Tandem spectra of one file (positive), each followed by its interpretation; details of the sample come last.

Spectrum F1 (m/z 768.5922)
[86.0976,73]|[124.9999,173] C2H6O4P+|
[184.0721,2458] C5H15NO4P+|[185.0743,56]|
[482.3584,139] C24H53NO6P+|[627.5291,267]|
[766.1382,360]|[768.5875,10000] C44H83NO7P+ (precursor)
What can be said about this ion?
ether phosphatidylcholine; PC O-36:4; C44H82NO7P; [M+H]+. Sum composition; the individual chains are not resolved. tR 6.6 min.

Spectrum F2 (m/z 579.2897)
[301.1392,10000] C16H22NaO4+|[526.4661,368]|
[561.4815,223]|[579.2950,1902] C32H44NaO8+ (precursor)
Which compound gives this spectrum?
The ion is C32H44NaO8+. Confidence 0.96. tR 5.2 min.

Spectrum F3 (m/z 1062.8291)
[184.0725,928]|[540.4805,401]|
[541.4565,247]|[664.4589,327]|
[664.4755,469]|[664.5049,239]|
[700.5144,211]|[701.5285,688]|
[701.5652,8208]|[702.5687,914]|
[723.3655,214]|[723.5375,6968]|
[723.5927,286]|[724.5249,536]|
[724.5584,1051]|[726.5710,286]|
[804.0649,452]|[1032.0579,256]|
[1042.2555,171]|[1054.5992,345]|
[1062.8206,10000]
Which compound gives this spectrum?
Unassigned. tR 5.3 min.

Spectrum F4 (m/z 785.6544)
[86.0976,149]|[124.9995,369] C2H6O4P+|
[184.0724,5010] C5H15NO4P+|[184.9620,148]|
[767.6409,1137] C45H88N2O5P+ (loss of H2O)|[783.1456,555]|
[785.6501,10000] C45H90N2O6P+ (precursor)
Best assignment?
sphingomyelin; SM 40:2;O2; C45H89N2O6P; [M+H]+. Only the total of carbons and double bonds is known. tR 7.2 min.

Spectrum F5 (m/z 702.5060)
[147.0646,50]|[184.0731,1853] C5H15NO4P+|
[207.0380,75]|[223.0635,201] C14H9NO2+•|
[266.9982,125]|[281.0522,250]|
[297.0823,82]|[341.0160,485]|
[355.0681,717]|[371.0997,614]|
[429.0882,569]|[445.1220,709]|
[519.1432,69]|[519.1614,63]|
[643.2900,123]|[644.2689,95]|
[644.3156,86]|[661.2963,62]|
[667.1821,230]|[685.1837,68]|
[702.5090,10000] C38H73NO8P+ (precursor)
What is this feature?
Level 3: PC 30:2 | C38H72NO8P | [M+H]+. tR 4.9 min.

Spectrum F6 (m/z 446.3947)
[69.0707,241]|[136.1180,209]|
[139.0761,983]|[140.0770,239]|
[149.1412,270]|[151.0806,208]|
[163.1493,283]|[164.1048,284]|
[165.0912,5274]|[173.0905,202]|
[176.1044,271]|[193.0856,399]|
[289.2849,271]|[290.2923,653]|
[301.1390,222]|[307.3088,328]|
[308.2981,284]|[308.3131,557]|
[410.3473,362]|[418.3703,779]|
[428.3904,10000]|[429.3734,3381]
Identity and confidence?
No confident match or formula. tR 5.0 min.

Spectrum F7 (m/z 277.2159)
[57.0707,264]|[157.0157,390]|
[179.1053,1654]|[235.1703,10000] C15H23O2+ (loss of C3H6)|
[277.2181,3564] C18H29O2+ (precursor)
What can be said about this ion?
Likely formula C18H28O2 ([M+H]+, ion C18H29O2+). Confidence 0.97. tR 5.2 min.

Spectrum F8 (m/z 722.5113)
[131.0870,56]|[133.0983,60]|
[159.1172,53]|[184.0727,306] C5H15NO4P+|
[185.0783,81]|[266.2867,102]|
[279.2718,99]|[359.2592,2272] C23H35O3+|
[361.2833,93]|[362.2404,129]|
[364.2626,1198]|[438.2864,75]|
[482.2573,115]|[482.2785,61]|
[581.4925,764] C39H65O3+|[704.4918,52]|
[722.5141,10000] C41H73NO7P+ (precursor)
What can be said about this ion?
The ion is C41H73NO7P+. Confidence 1.00. tR 6.3 min.

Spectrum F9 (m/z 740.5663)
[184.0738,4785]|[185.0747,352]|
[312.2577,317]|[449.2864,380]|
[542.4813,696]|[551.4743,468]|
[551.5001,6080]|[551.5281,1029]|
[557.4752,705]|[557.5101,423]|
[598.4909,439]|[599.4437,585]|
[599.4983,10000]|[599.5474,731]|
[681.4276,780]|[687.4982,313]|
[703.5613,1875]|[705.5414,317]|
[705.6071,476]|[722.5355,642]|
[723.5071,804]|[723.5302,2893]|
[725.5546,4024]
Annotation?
Unknown. tR 5.8 min.

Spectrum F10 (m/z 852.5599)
[184.0717,838]|[575.5040,10000] C37H67O4+|
[834.5978,3940]|[835.5286,1846] C43H80O13P+ (loss of NH3)
Annotation?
Likely formula C43H79O13P ([M+NH4]+, ion C43H83NO13P+). Confidence 0.96. tR 5.3 min.

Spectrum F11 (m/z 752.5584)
[203.1788,537] C15H23+|[269.2267,432] C20H29+|
[294.3158,563] C20H40N+|[307.2998,640] C21H39O+|
[330.2806,207]|[361.2736,9390] C23H37O3+|
[392.2924,7534]|[466.3276,396] C23H49NO6P+|
[484.2824,1252] C25H43NO6P+|[611.5400,4534] C41H71O3+|
[734.5478,748] C43H77NO6P+ (loss of H2O)|[750.1603,241]|
[752.5589,10000] C43H79NO7P+ (precursor)
Identity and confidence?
[M+H]+ of PE O-38:5, C43H78NO7P. Confidence 0.99. tR 7.3 min.

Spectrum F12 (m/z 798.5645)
[149.0220,331]|[184.0720,1791] C9H12O4+•|
[391.2845,1837] C24H39O4+|[740.5229,148]|
[780.5540,5835] C44H79NO8P+ (loss of H2O)|[798.5627,10000] C44H81NO9P+ (precursor)
Best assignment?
Likely formula C44H80NO9P ([M+H]+, ion C44H81NO9P+). Class: Glycerophospholipids. Confidence 0.91. tR 5.0 min.

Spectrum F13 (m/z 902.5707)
[339.2885,477] C21H39O3+|[625.5193,10000]|
[885.5463,2499] C47H82O13P+ (loss of NH3)|[902.5720,3293] C47H85NO13P+ (precursor)
Best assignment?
Likely formula C47H81O13P ([M+NH4]+, ion C47H85NO13P+). Class: Glycerophospholipids. Confidence 1.00. tR 5.4 min.

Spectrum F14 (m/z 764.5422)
[184.0742,1166]|[413.2555,233]|
[575.5053,10000] C37H67O4+|[575.5726,244]|
[579.5292,1173]|[579.5482,941]|
[623.5351,254]|[701.5688,202]|
[702.5617,270]|[705.4351,743]|
[706.5253,2507]|[711.5398,407]|
[726.5107,617]|[729.4986,756]|
[729.5287,206]|[747.5142,810] C40H76O10P+ (loss of NH3)|
[747.5433,1019]|[764.5374,9727] C40H79NO10P+ (precursor)
Best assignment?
Level 3: PG 34:2 | C40H75O10P | [M+NH4]+. Only the total of carbons and double bonds is known. tR 5.4 min.

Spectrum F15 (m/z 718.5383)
[184.0736,9339] C5H15NO4P+|[478.3299,256]|
[577.5206,10000] C37H69O4+|[716.2838,215]
What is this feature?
The ion is C39H77NO8P+. Class: Glycerophospholipids. Confidence 0.99. tR 6.8 min.

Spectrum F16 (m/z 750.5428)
[184.0728,96] C5H15NO4P+|[294.3193,53]|
[359.2589,1016] C23H35O3+|[361.2742,658] C23H37O3+|
[364.2620,476]|[387.2906,1041] C25H39O3+|
[390.2744,425] C20H41NO4P+|[392.2923,625]|
[482.2667,99] C25H41NO6P+|[484.2858,57]|
[510.3053,84]|[609.5255,997] C41H69O3+|
[732.5372,140]|[733.5498,51]|
[750.5449,10000] C43H77NO7P+ (precursor)
What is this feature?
The ion is C43H77NO7P+. Class: Glycerophospholipids. Confidence 1.00. tR 7.0 min.

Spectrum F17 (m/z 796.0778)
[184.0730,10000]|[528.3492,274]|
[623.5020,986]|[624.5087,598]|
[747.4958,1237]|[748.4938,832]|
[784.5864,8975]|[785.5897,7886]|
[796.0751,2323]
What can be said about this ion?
Unassigned. tR 6.4 min.

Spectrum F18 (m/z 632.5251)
[177.1633,191]|[243.2088,339]|
[261.2226,512] C18H29O+|[287.2361,245]|
[311.2579,2274] C19H35O3+|[333.2460,378]|
[335.2597,1111]|[337.2754,2615]|
[339.2883,820] C21H39O3+|[361.2754,384] C23H37O3+|
[597.4869,9541] C39H65O4+ (loss of H2O + NH3)|[615.4975,6909] C39H67O5+ (loss of NH3)|
[632.5248,10000] C39H70NO5+ (precursor)
Best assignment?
The ion is C39H70NO5+. Class: Glycerolipids. Confidence 1.00. tR 7.0 min.

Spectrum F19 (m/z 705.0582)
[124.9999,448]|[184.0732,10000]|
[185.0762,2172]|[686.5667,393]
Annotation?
No confident match or formula. tR 5.8 min.

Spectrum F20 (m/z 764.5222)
[184.0732,1996] C5H15NO4P+|[337.2748,691] C21H37O3+|
[623.5042,10000] C41H67O4+|[706.5386,2822]
Which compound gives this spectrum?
The ion is C43H75NO8P+. Confidence 0.99. tR 6.0 min.

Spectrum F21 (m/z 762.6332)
[124.9994,478] C2H6O4P+|[184.0726,10000] C5H15NO4P+|
[185.0756,5221]|[186.0773,2538]|
[385.2740,418] C25H37O3+|[760.1569,1109]
Annotation?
[M+H]+ of PC O-35:0, C43H88NO7P (rule-based lipid annotation). tR 6.8 min.

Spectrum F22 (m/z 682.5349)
[197.1345,121]|[263.2366,137]|
[269.2228,175]|[293.2266,257] C22H29+|
[311.2381,351] C22H31O+|[335.2558,120]|
[337.2741,5537] C21H37O3+|[361.2734,371] C23H37O3+|
[385.2734,806] C25H37O3+|[573.4803,137]|
[595.4357,180]|[622.3403,184]|
[647.5004,1200] C43H67O4+ (loss of H2O + NH3)|[647.5300,370]|
[665.5104,1514] C43H69O5+ (loss of NH3)|[665.5599,285]|
[682.5405,10000] C43H72NO5+ (precursor)
Best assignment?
Tentative composition C43H72NO5+. tR 7.1 min.

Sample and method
Study design: Plasma from bariatric weight loss clinic patients with different glycemic status (normoglycemic, pre-diabetic, diabetic) and with or without neuropathy was profiled by untargeted metabolomics. The design allows comparing glycemic groups and neuropathy status.
Method: reversed-phase LC-MS positive mode QTOF
Run type: pooled QC
Title: Metabolomics Workbench ST000743 - GNPS - Metabolomics of bariatric weight loss
